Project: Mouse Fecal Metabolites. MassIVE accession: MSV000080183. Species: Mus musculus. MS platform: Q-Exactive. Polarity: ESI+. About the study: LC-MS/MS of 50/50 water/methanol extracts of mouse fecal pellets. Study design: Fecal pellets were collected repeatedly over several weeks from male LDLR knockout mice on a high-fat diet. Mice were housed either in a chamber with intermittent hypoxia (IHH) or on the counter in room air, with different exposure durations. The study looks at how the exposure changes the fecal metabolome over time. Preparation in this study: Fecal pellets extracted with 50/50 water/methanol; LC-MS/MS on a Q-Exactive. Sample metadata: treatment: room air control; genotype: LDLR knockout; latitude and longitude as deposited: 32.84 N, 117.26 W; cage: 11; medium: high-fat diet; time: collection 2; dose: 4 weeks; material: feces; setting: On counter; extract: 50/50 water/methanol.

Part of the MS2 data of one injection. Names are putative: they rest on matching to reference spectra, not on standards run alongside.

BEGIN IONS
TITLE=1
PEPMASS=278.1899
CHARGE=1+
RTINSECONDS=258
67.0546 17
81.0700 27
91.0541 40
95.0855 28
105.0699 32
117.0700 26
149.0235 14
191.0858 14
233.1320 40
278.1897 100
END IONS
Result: Composition C20H24N+; not identified further.
Assigned peaks: 278.1897 precursor | 233.1320 C18H17+ (loss of C2H7N) | 191.0858 C15H11+ (loss of C5H13N) | 117.0700 C9H9+ (loss of C11H15N) | 105.0699 C8H9+ (loss of C12H15N) | 95.0855 C7H11+ (loss of C13H13N) | 91.0541 C7H7+ (loss of C13H17N) | 81.0700 C6H9+ (loss of C14H15N) | 67.0546 C5H7+

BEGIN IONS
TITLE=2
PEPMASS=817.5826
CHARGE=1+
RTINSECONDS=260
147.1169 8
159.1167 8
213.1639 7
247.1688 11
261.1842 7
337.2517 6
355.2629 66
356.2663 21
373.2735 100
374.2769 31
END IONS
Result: Composition C48H81O10+; not identified further. Likely class: Steroids and steroid derivatives.
Assigned peaks: 373.2735 C24H37O3+ | 355.2629 C24H35O2+ | 337.2517 C24H33O+ | 261.1842 C17H25O2+ | 247.1688 C16H23O2+ | 213.1639 C16H21+ | 159.1167 C12H15+ | 147.1169 C11H15+
Chance of each structure for C24H40O5 [2M+H]+: cholic acid, CC(CCC(=O)O)C1CCC2C3C(O)CC4CC(O)CCC4(C)C3CC(O)C12C, p=0.30 | none of these, p=0.70

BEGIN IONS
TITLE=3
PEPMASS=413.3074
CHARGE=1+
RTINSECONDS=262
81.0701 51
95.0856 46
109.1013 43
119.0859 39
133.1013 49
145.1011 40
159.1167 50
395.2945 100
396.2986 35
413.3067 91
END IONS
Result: Level 3: related to the [M+H]+ ion of Elemonic acid, CC(C)=CCCC(C(=O)O)C1CCC2(C)C3=C(CCC12C)C1(C)CCC(=O)C(C)(C)C1CC3, with -C3H6 (-42.0470 Da). So [M+H]+ of C27H40O3. Treat the relationship as a lead only.
Assigned peaks: 413.3067 precursor | 395.2945 C27H39O2+ (loss of H2O) | 159.1167 C12H15+ | 145.1011 C11H13+ | 133.1013 C10H13+ | 119.0859 C9H11+ | 109.1013 C8H13+ | 95.0856 C7H11+ | 81.0701 C6H9+

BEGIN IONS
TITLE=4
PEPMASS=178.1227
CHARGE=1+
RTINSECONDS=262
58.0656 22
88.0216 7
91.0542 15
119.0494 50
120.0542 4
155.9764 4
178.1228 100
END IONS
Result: Composition C11H16NO+; not identified further.
Assigned peaks: 178.1228 precursor | 119.0494 C8H7O+ (loss of C3H9N) | 91.0542 C7H7+ (loss of C4H9NO) | 58.0656 C3H8N+ (loss of C8H8O)
Chance of each structure for C11H16NO [M]+: (3-formylphenyl)methyl-trimethylazanium, C[N+](C)(C)Cc1cccc(C=O)c1, p=0.28 | (2-formylphenyl)methyl-trimethylazanium, C[N+](C)(C)Cc1ccccc1C=O, p=0.27 | trimethyl(phenacyl)azanium, C[N+](C)(C)CC(=O)c1ccccc1, p=0.16 | (4-formylphenyl)methyl-trimethylazanium, C[N+](C)(C)Cc1ccc(C=O)cc1, p=0.04 | none of these, p=0.25

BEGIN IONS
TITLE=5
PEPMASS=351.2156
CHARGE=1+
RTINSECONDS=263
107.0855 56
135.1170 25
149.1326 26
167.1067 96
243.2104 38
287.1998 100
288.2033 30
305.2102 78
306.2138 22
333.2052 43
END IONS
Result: Composition C20H31O5+; not identified further.
Assigned peaks: 333.2052 C20H29O4+ (loss of H2O) | 305.2102 C19H29O3+ (loss of CH2O2) | 287.1998 C19H27O2+ (loss of CH2O2 + H2O) | 243.2104 C18H27+ (loss of C2H4O5) | 167.1067 C10H15O2+ (loss of C10H16O3) | 149.1326 C11H17+ | 135.1170 C10H15+ | 107.0855 C8H11+

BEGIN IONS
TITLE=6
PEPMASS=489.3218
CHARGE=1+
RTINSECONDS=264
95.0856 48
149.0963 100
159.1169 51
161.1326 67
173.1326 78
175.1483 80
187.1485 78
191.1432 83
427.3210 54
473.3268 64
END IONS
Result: Likely formula C29H44O6 ([M+H]+, ion C29H45O6+).
Assigned peaks: 427.3210 C28H43O3+ (loss of CH2O3) | 191.1432 C13H19O+ | 187.1485 C14H19+ | 175.1483 C13H19+ | 173.1326 C13H17+ | 161.1326 C12H17+ | 159.1169 C12H15+ | 149.0963 C10H13O+ | 95.0856 C7H11+
Chance of each structure for C29H44O6 [M+H]+: CC1(C)CCC2(C(=O)O)CCC3=C(CCC4C3(C)CCC3C4(C)CC(O)C(O)C3(C)C(=O)O)C2C1, p=0.15 | none of these, p=0.85

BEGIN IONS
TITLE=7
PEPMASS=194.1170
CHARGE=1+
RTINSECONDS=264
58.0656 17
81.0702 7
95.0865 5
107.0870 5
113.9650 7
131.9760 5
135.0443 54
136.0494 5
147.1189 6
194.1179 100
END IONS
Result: Composition C11H16NO2+; not identified further.
Assigned peaks: 194.1179 precursor | 135.0443 C8H7O2+ (loss of C3H9N) | 95.0865 C7H11+ (loss of C4H5NO2) | 81.0702 C6H9+ (loss of C5H7NO2) | 58.0656 C3H8N+ (loss of C8H8O2)
Chance of each structure for C11H16NO2 [M]+: (4-carboxyphenyl)methyl-trimethylazanium, C[N+](C)(C)Cc1ccc(C(=O)O)cc1, p=0.30 | none of these, p=0.70

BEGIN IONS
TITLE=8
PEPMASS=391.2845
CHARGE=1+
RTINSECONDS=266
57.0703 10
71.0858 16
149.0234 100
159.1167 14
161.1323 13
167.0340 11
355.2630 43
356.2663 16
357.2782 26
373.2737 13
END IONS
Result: Composition C24H39O4+; not identified further. Likely class: Steroids and steroid derivatives.
Assigned peaks: 373.2737 C24H37O3+ (loss of H2O) | 355.2630 C24H35O2+ (loss of 2 H2O) | 167.0340 C8H7O4+ | 161.1323 C12H17+ | 159.1167 C12H15+ | 149.0234 C8H5O3+ | 71.0858 C5H11+ | 57.0703 C4H9+

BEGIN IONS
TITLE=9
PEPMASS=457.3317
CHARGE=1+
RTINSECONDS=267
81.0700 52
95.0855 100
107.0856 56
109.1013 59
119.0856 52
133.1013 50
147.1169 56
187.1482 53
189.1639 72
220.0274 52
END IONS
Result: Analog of Betulonic acid (C=C(C)C1CCC2(C(=O)O)CCC3(C)C(CCC4C5(C)CCC(=O)C(C)(C)C5CCC43C)C12); mass difference +1.9793, +O -CH2. Likely C29H44O4, observed as [M+H]+. The formula is firmer than the structure.
Assigned peaks: 189.1639 C14H21+ | 187.1482 C14H19+ | 147.1169 C11H15+ | 133.1013 C10H13+ | 119.0856 C9H11+ | 109.1013 C8H13+ | 107.0856 C8H11+ | 95.0855 C7H11+ | 81.0700 C6H9+

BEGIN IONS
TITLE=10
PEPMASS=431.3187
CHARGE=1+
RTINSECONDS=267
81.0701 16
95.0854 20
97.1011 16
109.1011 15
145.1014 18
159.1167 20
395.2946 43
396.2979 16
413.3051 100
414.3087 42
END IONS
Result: Composition C27H43O4+; not identified further. Likely class: Steroids and steroid derivatives.
Assigned peaks: 413.3051 C27H41O3+ (loss of H2O) | 395.2946 C27H39O2+ (loss of 2 H2O) | 159.1167 C12H15+ | 145.1014 C11H13+ | 109.1011 C8H13+ | 97.1011 C7H13+ | 95.0854 C7H11+ | 81.0701 C6H9+

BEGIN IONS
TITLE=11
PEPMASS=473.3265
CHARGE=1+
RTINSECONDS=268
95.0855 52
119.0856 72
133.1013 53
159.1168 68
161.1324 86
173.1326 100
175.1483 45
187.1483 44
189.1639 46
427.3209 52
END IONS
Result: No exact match. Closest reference: Platanic acid, CC(=O)C1CCC2(C(=O)O)CCC3(C)C(CCC4C5(C)CCC(O)C(C)(C)C5CCC43C)C12 ([M+H]+ 459.3469), shifted by +13.9793 (+O -H2). Formula C29H44O5, [M+H]+. Reads as CH2 oxidized to a carbonyl. The link is tentative. Possibly an in-source product of 6.
Assigned peaks: 427.3209 C28H43O3+ (loss of CH2O2) | 189.1639 C14H21+ | 187.1483 C14H19+ | 175.1483 C13H19+ | 173.1326 C13H17+ | 161.1324 C12H17+ | 159.1168 C12H15+ | 133.1013 C10H13+ | 119.0856 C9H11+ | 95.0855 C7H11+

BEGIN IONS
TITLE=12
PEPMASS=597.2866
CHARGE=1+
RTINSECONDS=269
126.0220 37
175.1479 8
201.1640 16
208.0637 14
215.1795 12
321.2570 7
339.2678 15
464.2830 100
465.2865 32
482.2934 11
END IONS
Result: Taurochenodeoxycholic acid 3-sulfate, CC(CCC(=O)NCCS(=O)(=O)O)C1CCC2C3C(O)CC4CC(OS(=O)(=O)O)CCC4(C)C3CCC12C or a close isomer (C26H45NO9S2, [M+NH4]+). Likely class: Steroids and steroid derivatives.
Assigned peaks: 464.2830 C22H42NO9+ (loss of C4H7NS2) | 339.2678 C24H35O+ | 215.1795 C16H23+ | 208.0637 C7H14NO4S+ | 201.1640 C15H21+ | 175.1479 C13H19+ | 126.0220 C2H8NO3S+
Chance of each structure for C26H45NO9S2 [M+NH4]+: Taurochenodeoxycholic acid 3-sulfate, CC(CCC(=O)NCCS(=O)(=O)O)C1CCC2C3C(O)CC4CC(OS(=O)(=O)O)CCC4(C)C3CCC12C, p=0.38 | Taurochenodeoxycholic acid 7-sulfate, CC(CCC(=O)NCCS(=O)(=O)O)C1CCC2C3C(OS(=O)(=O)O)CC4CC(O)CCC4(C)C3CCC12C, p=0.12 | taurodeoxycholic acid 3-sulfate, CC(CCC(=O)NCCS(=O)(=O)O)C1CCC2C3CCC4CC(OS(=O)(=O)O)CCC4(C)C3CC(O)C12C, p=0.09 | none of these, p=0.41

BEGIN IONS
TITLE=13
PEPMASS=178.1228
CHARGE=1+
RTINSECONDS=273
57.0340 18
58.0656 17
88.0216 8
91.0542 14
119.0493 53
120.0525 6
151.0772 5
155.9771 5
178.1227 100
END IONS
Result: Composition C11H16NO+; not identified further.
Assigned peaks: 178.1227 precursor | 119.0493 C8H7O+ (loss of C3H9N) | 91.0542 C7H7+ (loss of C4H9NO) | 58.0656 C3H8N+ (loss of C8H8O) | 57.0340 C3H5O+ (loss of C8H11N)
Chance of each structure for C11H16NO [M]+: (3-formylphenyl)methyl-trimethylazanium, C[N+](C)(C)Cc1cccc(C=O)c1, p=0.27 | (2-formylphenyl)methyl-trimethylazanium, C[N+](C)(C)Cc1ccccc1C=O, p=0.27 | trimethyl(phenacyl)azanium, C[N+](C)(C)CC(=O)c1ccccc1, p=0.16 | (4-formylphenyl)methyl-trimethylazanium, C[N+](C)(C)Cc1ccc(C=O)cc1, p=0.04 | none of these, p=0.26

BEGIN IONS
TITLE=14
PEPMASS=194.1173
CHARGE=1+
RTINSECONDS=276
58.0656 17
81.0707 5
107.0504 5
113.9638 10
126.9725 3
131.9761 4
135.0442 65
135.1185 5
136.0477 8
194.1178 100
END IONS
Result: Composition C11H16NO2+; not identified further.
Assigned peaks: 194.1178 precursor | 135.0442 C8H7O2+ (loss of C3H9N) | 81.0707 C6H9+ (loss of C5H7NO2) | 58.0656 C3H8N+ (loss of C8H8O2)
Chance of each structure for C11H16NO2 [M]+: (4-carboxyphenyl)methyl-trimethylazanium, C[N+](C)(C)Cc1ccc(C(=O)O)cc1, p=0.30 | none of these, p=0.70

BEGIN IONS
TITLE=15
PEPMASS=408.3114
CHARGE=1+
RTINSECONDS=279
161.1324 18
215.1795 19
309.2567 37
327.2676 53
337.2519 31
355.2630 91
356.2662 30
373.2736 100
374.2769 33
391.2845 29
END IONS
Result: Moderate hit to 12-Ketolithocholic acid, CC(CCC(=O)O)C1CCC2C3CCC4CC(O)CCC4(C)C3CC(=O)C12C; C24H38O4 as [M+NH4]+. The formula is firmer than the structure.
Assigned peaks: 391.2845 C24H39O4+ (loss of NH3) | 373.2736 C24H37O3+ (loss of H2O + NH3) | 355.2630 C24H35O2+ (loss of 2 H2O + NH3) | 337.2519 C24H33O+ (loss of H9NO3) | 309.2567 C23H33+ (loss of CH9NO4) | 215.1795 C16H23+ (loss of C8H19NO4) | 161.1324 C12H17+

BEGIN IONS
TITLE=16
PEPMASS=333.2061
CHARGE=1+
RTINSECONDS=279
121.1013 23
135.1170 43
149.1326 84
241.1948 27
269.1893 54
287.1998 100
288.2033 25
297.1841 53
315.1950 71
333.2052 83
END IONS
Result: Likely formula C20H28O4 ([M+H]+, ion C20H29O4+).
Assigned peaks: 333.2052 precursor | 315.1950 C20H27O3+ (loss of H2O) | 297.1841 C20H25O2+ (loss of 2 H2O) | 287.1998 C19H27O2+ (loss of CH2O2) | 269.1893 C19H25O+ (loss of CH2O2 + H2O) | 241.1948 C18H25+ (loss of C2H4O4) | 149.1326 C11H17+ (loss of C9H12O4) | 135.1170 C10H15+ (loss of C10H14O4) | 121.1013 C9H13+
Chance of each structure for C20H28O4 [M+H]+: pinusolidic acid, C=C1CCC2C(C)(C(=O)O)CCCC2(C)C1CCC1=CCOC1=O, p=0.27 | CC1CCC2C3(C)CCCC2(OC3=O)C1(C)CCC1=CC(=O)OC1, p=0.07 | none of these, p=0.66

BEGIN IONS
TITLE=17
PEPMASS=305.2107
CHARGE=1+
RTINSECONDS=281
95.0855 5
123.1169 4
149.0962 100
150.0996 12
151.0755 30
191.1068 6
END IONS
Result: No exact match. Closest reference: 5'-Carboxy-alpha-chromanol, Cc1c(C)c2c(c(C)c1O)CCC(C)(CCCC(C)C(=O)O)O2 ([M+H]+ 321.2060), shifted by -15.9949 (-O). That gives C19H28O3 ([M+H]+). Reads as one oxygen fewer (a deoxy form). The formula is firmer than the structure.
Assigned peaks: 149.0962 C10H13O+ (loss of C9H16O2) | 123.1169 C9H15+ (loss of C10H14O3) | 95.0855 C7H11+

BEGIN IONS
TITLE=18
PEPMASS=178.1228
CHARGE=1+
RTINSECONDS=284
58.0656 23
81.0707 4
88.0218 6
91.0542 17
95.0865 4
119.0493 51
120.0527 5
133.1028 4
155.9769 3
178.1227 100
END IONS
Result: Composition C11H16NO+; not identified further.
Assigned peaks: 178.1227 precursor | 119.0493 C8H7O+ (loss of C3H9N) | 95.0865 C7H11+ (loss of C4H5NO) | 91.0542 C7H7+ (loss of C4H9NO) | 81.0707 C6H9+ (loss of C5H7NO) | 58.0656 C3H8N+ (loss of C8H8O)
Chance of each structure for C11H16NO [M]+: (3-formylphenyl)methyl-trimethylazanium, C[N+](C)(C)Cc1cccc(C=O)c1, p=0.28 | (2-formylphenyl)methyl-trimethylazanium, C[N+](C)(C)Cc1ccccc1C=O, p=0.27 | trimethyl(phenacyl)azanium, C[N+](C)(C)CC(=O)c1ccccc1, p=0.16 | (4-formylphenyl)methyl-trimethylazanium, C[N+](C)(C)Cc1ccc(C=O)cc1, p=0.04 | none of these, p=0.25

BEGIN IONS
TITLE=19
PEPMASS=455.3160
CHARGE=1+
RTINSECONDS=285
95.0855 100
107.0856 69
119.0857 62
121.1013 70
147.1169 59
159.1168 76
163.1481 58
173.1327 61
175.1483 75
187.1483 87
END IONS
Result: Level 3: related to the [M+H-H2O]+ ion of terpestacin, CC1=CCC2(C)C(=O)C(O)=C(C(C)CO)C2CC=C(C)C(O)CCC(C)=CCC1, with +C4H6O (+70.0419 Da). That gives C29H43O4+. The formula is firmer than the structure.
Assigned peaks: 187.1483 C14H19+ | 173.1327 C13H17+ | 163.1481 C12H19+ | 159.1168 C12H15+ | 147.1169 C11H15+ | 121.1013 C9H13+ | 119.0857 C9H11+ | 107.0856 C8H11+ | 95.0855 C7H11+

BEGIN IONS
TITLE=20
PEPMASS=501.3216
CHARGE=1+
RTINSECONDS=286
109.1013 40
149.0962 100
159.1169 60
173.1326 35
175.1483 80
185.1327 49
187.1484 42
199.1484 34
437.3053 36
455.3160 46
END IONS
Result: Composition C30H45O6+; not identified further. Likely class: Prenol lipids.
Assigned peaks: 455.3160 C29H43O4+ (loss of CH2O2) | 437.3053 C29H41O3+ (loss of CH2O2 + H2O) | 199.1484 C15H19+ | 187.1484 C14H19+ | 185.1327 C14H17+ | 175.1483 C13H19+ | 173.1326 C13H17+ | 159.1169 C12H15+ | 149.0962 C10H13O+ | 109.1013 C8H13+

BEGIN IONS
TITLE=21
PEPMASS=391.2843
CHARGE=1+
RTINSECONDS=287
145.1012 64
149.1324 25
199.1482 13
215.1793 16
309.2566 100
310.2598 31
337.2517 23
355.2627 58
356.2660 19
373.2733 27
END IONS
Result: [M+H]+ of 12-Ketolithocholic acid (C24H38O4); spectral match. C12(C)C(=O)CC3C(CCC4CC(O)CCC43C)C1CCC2C(C)CCC(=O)O.
Assigned peaks: 373.2733 C24H37O3+ (loss of H2O) | 355.2627 C24H35O2+ (loss of 2 H2O) | 337.2517 C24H33O+ (loss of 3 H2O) | 309.2566 C23H33+ (loss of CH6O4) | 215.1793 C16H23+ (loss of C8H16O4) | 199.1482 C15H19+ (loss of C9H20O4) | 149.1324 C11H17+ | 145.1012 C11H13+

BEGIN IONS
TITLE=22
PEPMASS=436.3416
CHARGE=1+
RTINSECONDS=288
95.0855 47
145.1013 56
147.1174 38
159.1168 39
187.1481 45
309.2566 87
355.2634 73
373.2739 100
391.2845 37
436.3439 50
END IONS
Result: Composition C26H46NO4+; not identified further.
Assigned peaks: 436.3439 precursor | 391.2845 C24H39O4+ (loss of C2H7N) | 373.2739 C24H37O3+ (loss of C2H9NO) | 355.2634 C24H35O2+ (loss of C2H11NO2) | 309.2566 C23H33+ (loss of C3H13NO4) | 187.1481 C14H19+ | 159.1168 C12H15+ | 147.1174 C11H15+ | 145.1013 C11H13+ | 95.0855 C7H11+

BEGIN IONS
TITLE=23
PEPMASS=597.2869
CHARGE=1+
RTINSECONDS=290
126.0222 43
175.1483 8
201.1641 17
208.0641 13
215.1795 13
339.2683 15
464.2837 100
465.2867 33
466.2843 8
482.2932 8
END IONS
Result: Taurochenodeoxycholic acid 3-sulfate, CC(CCC(=O)NCCS(=O)(=O)O)C1CCC2C3C(O)CC4CC(OS(=O)(=O)O)CCC4(C)C3CCC12C or a close isomer (C26H45NO9S2, [M+NH4]+). Likely class: Steroids and steroid derivatives.
Assigned peaks: 466.2843 C22H44NO7S+ (loss of C4H5NO2S) | 464.2837 C22H42NO9+ (loss of C4H7NS2) | 339.2683 C24H35O+ | 215.1795 C16H23+ | 208.0641 C7H14NO4S+ | 201.1641 C15H21+ | 175.1483 C13H19+ | 126.0222 C2H8NO3S+
Chance of each structure for C26H45NO9S2 [M+NH4]+: Taurochenodeoxycholic acid 3-sulfate, CC(CCC(=O)NCCS(=O)(=O)O)C1CCC2C3C(O)CC4CC(OS(=O)(=O)O)CCC4(C)C3CCC12C, p=0.38 | Taurochenodeoxycholic acid 7-sulfate, CC(CCC(=O)NCCS(=O)(=O)O)C1CCC2C3C(OS(=O)(=O)O)CC4CC(O)CCC4(C)C3CCC12C, p=0.12 | taurodeoxycholic acid 3-sulfate, CC(CCC(=O)NCCS(=O)(=O)O)C1CCC2C3CCC4CC(OS(=O)(=O)O)CCC4(C)C3CC(O)C12C, p=0.09 | none of these, p=0.41

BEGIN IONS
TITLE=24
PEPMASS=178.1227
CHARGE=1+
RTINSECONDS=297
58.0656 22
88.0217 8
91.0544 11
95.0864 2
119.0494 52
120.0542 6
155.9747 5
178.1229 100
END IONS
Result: Composition C11H16NO+; not identified further.
Assigned peaks: 178.1229 precursor | 119.0494 C8H7O+ (loss of C3H9N) | 95.0864 C7H11+ (loss of C4H5NO) | 91.0544 C7H7+ (loss of C4H9NO) | 58.0656 C3H8N+ (loss of C8H8O)
Chance of each structure for C11H16NO [M]+: (3-formylphenyl)methyl-trimethylazanium, C[N+](C)(C)Cc1cccc(C=O)c1, p=0.28 | (2-formylphenyl)methyl-trimethylazanium, C[N+](C)(C)Cc1ccccc1C=O, p=0.27 | trimethyl(phenacyl)azanium, C[N+](C)(C)CC(=O)c1ccccc1, p=0.16 | (4-formylphenyl)methyl-trimethylazanium, C[N+](C)(C)Cc1ccc(C=O)cc1, p=0.04 | none of these, p=0.25

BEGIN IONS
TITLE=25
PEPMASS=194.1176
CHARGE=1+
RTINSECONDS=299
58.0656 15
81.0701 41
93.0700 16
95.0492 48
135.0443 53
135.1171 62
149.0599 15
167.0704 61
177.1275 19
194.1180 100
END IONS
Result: Composition C11H16NO2+; not identified further.
Assigned peaks: 194.1180 precursor | 149.0599 C9H9O2+ (loss of C2H7N) | 135.1171 C10H15+ (loss of CHNO2) | 135.0443 C8H7O2+ (loss of C3H9N) | 95.0492 C6H7O+ (loss of C5H9NO) | 93.0700 C7H9+ (loss of C4H7NO2) | 81.0701 C6H9+ (loss of C5H7NO2) | 58.0656 C3H8N+ (loss of C8H8O2)

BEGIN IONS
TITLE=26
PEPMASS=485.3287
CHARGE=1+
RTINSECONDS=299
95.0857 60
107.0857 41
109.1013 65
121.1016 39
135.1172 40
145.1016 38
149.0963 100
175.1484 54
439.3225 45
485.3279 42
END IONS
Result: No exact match. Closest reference: Enoxolone, CC1(C(=O)O)CCC2(C)CCC3(C)C(=C2C1)CC(=O)C1C2(C)CCC(O)C(C)(C)C2CCC13C ([M+H]+ 471.3469), shifted by +13.9793 (+O -H2). Formula C30H44O5, [M+H]+. The link is tentative.
Assigned peaks: 485.3279 precursor | 439.3225 C29H43O3+ (loss of CH2O2) | 175.1484 C13H19+ | 149.0963 C10H13O+ | 145.1016 C11H13+ | 135.1172 C10H15+ | 121.1016 C9H13+ | 109.1013 C8H13+ | 107.0857 C8H11+ | 95.0857 C7H11+

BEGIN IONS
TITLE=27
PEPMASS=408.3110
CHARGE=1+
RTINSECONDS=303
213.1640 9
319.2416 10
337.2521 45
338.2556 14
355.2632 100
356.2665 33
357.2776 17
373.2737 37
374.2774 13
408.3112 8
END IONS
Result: Composition C24H42NO4+; not identified further. Likely class: Steroids and steroid derivatives.
Assigned peaks: 408.3112 precursor | 373.2737 C24H37O3+ (loss of H2O + NH3) | 355.2632 C24H35O2+ (loss of 2 H2O + NH3) | 337.2521 C24H33O+ (loss of H9NO3) | 319.2416 C24H31+ (loss of H11NO4) | 213.1640 C16H21+ (loss of C8H21NO4)

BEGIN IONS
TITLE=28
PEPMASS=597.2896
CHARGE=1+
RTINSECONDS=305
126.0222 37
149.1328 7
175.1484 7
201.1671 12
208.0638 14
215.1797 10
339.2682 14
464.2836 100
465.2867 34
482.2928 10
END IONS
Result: Taurochenodeoxycholic acid 3-sulfate, CC(CCC(=O)NCCS(=O)(=O)O)C1CCC2C3C(O)CC4CC(OS(=O)(=O)O)CCC4(C)C3CCC12C or a close isomer (C26H45NO9S2, [M+NH4]+). Likely class: Steroids and steroid derivatives.
Assigned peaks: 464.2836 C22H42NO9+ (loss of C4H7NS2) | 339.2682 C24H35O+ | 215.1797 C16H23+ | 208.0638 C7H14NO4S+ | 201.1671 C12H25S+ | 175.1484 C13H19+ | 149.1328 C11H17+ | 126.0222 C2H8NO3S+
Chance of each structure for C26H45NO9S2 [M+NH4]+: Taurochenodeoxycholic acid 3-sulfate, CC(CCC(=O)NCCS(=O)(=O)O)C1CCC2C3C(O)CC4CC(OS(=O)(=O)O)CCC4(C)C3CCC12C, p=0.38 | Taurochenodeoxycholic acid 7-sulfate, CC(CCC(=O)NCCS(=O)(=O)O)C1CCC2C3C(OS(=O)(=O)O)CC4CC(O)CCC4(C)C3CCC12C, p=0.12 | taurodeoxycholic acid 3-sulfate, CC(CCC(=O)NCCS(=O)(=O)O)C1CCC2C3CCC4CC(OS(=O)(=O)O)CCC4(C)C3CC(O)C12C, p=0.09 | none of these, p=0.41

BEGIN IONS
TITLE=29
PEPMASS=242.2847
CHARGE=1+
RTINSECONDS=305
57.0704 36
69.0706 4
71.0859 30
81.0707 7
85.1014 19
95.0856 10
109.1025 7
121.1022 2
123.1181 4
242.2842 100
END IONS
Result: Composition C16H36N+; not identified further. Likely class: Organonitrogen compounds.
Assigned peaks: 242.2842 precursor | 85.1014 C6H13+ (loss of C10H23N) | 71.0859 C5H11+ (loss of C11H25N) | 69.0706 C5H9+ (loss of C11H27N) | 57.0704 C4H9+ (loss of C12H27N)

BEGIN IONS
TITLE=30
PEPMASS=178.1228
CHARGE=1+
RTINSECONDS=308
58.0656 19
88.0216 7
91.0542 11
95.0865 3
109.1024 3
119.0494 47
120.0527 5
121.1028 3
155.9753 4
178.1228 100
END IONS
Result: Composition C11H16NO+; not identified further.
Assigned peaks: 178.1228 precursor | 119.0494 C8H7O+ (loss of C3H9N) | 95.0865 C7H11+ (loss of C4H5NO) | 91.0542 C7H7+ (loss of C4H9NO) | 58.0656 C3H8N+ (loss of C8H8O)
Chance of each structure for C11H16NO [M]+: (3-formylphenyl)methyl-trimethylazanium, C[N+](C)(C)Cc1cccc(C=O)c1, p=0.28 | (2-formylphenyl)methyl-trimethylazanium, C[N+](C)(C)Cc1ccccc1C=O, p=0.27 | trimethyl(phenacyl)azanium, C[N+](C)(C)CC(=O)c1ccccc1, p=0.16 | (4-formylphenyl)methyl-trimethylazanium, C[N+](C)(C)Cc1ccc(C=O)cc1, p=0.04 | none of these, p=0.25

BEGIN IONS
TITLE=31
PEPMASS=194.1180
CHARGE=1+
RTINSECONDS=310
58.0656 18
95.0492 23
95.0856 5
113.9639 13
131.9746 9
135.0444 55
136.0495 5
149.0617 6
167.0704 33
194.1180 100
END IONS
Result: Composition C11H16NO2+; not identified further.
Assigned peaks: 194.1180 precursor | 135.0444 C8H7O2+ (loss of C3H9N) | 95.0856 C7H11+ (loss of C4H5NO2) | 95.0492 C6H7O+ (loss of C5H9NO) | 58.0656 C3H8N+ (loss of C8H8O2)

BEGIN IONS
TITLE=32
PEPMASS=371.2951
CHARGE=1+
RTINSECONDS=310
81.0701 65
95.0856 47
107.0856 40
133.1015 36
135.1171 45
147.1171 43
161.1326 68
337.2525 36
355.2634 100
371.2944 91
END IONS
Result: Composition C25H39O2+; not identified further. Likely class: Steroids and steroid derivatives.
Assigned peaks: 371.2944 precursor | 355.2634 C24H35O2+ (loss of CH4) | 337.2525 C24H33O+ (loss of CH6O) | 161.1326 C12H17+ | 147.1171 C11H15+ | 135.1171 C10H15+ | 133.1015 C10H13+ | 107.0856 C8H11+ | 95.0856 C7H11+ | 81.0701 C6H9+

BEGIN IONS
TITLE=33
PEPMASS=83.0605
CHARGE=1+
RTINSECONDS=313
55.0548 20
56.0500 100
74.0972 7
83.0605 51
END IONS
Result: Likely formula C4H6N2 ([M+H]+, ion C4H7N2+).
Assigned peaks: 83.0605 precursor | 56.0500 C3H6N+ (loss of HCN)
Chance of each structure for C4H6N2 [M+H]+: Fomepizole, Cc1cn[nH]c1, p=0.48 | 4-methylimidazole, Cc1cnc[nH]1, p=0.06 | none of these, p=0.46

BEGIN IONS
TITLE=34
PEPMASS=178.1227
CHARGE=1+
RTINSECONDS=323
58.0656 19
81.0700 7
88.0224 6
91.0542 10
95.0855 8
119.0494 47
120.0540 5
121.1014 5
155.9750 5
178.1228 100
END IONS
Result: Composition C11H16NO+; not identified further.
Assigned peaks: 178.1228 precursor | 121.1014 C9H13+ (loss of C2H3NO) | 119.0494 C8H7O+ (loss of C3H9N) | 95.0855 C7H11+ (loss of C4H5NO) | 91.0542 C7H7+ (loss of C4H9NO) | 81.0700 C6H9+ (loss of C5H7NO) | 58.0656 C3H8N+ (loss of C8H8O)
Chance of each structure for C11H16NO [M]+: (3-formylphenyl)methyl-trimethylazanium, C[N+](C)(C)Cc1cccc(C=O)c1, p=0.27 | (2-formylphenyl)methyl-trimethylazanium, C[N+](C)(C)Cc1ccccc1C=O, p=0.27 | trimethyl(phenacyl)azanium, C[N+](C)(C)CC(=O)c1ccccc1, p=0.16 | (4-formylphenyl)methyl-trimethylazanium, C[N+](C)(C)Cc1ccc(C=O)cc1, p=0.04 | none of these, p=0.26

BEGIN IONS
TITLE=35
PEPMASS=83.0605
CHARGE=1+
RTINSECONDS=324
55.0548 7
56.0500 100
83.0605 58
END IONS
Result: Likely formula C4H6N2 ([M+H]+, ion C4H7N2+).
Assigned peaks: 83.0605 precursor | 56.0500 C3H6N+ (loss of HCN)
Chance of each structure for C4H6N2 [M+H]+: Fomepizole, Cc1cn[nH]c1, p=0.38 | 4-methylimidazole, Cc1cnc[nH]1, p=0.07 | none of these, p=0.55

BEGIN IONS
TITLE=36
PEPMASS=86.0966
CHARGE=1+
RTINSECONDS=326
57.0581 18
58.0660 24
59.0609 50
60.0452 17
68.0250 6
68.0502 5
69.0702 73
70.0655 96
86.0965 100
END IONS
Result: Composition C5H12N+; not identified further. May be an in-source fragment.
Assigned peaks: 86.0965 precursor | 70.0655 C4H8N+ (loss of CH4) | 69.0702 C5H9+ (loss of NH3) | 58.0660 C3H8N+ (loss of C2H4)

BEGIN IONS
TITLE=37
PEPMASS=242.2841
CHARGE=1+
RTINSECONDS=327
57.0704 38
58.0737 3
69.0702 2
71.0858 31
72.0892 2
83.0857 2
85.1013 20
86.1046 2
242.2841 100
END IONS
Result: Composition C16H36N+; not identified further. Likely class: Organonitrogen compounds.
Assigned peaks: 242.2841 precursor | 85.1013 C6H13+ (loss of C10H23N) | 83.0857 C6H11+ (loss of C10H25N) | 71.0858 C5H11+ (loss of C11H25N) | 69.0702 C5H9+ (loss of C11H27N) | 57.0704 C4H9+ (loss of C12H27N)

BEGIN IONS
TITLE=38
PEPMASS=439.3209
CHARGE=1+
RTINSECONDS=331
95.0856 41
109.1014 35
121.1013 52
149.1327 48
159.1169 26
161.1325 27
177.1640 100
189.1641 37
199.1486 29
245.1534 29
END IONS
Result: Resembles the [M+H-H2O]+ spectrum of 3-Hydroxy-11-ursen-28,13-olide (CC1CCC23CCC4(C)C5(C)CCC6C(C)(C)C(O)CCC6(C)C5C=CC4(OC2=O)C3C1C, m/z 437.3414); the precursor differs by +O -CH2. Ion formula C29H43O3+. The formula is firmer than the structure.
Assigned peaks: 199.1486 C15H19+ | 189.1641 C14H21+ | 177.1640 C13H21+ | 161.1325 C12H17+ | 159.1169 C12H15+ | 149.1327 C11H17+ | 121.1013 C9H13+ | 109.1014 C8H13+ | 95.0856 C7H11+
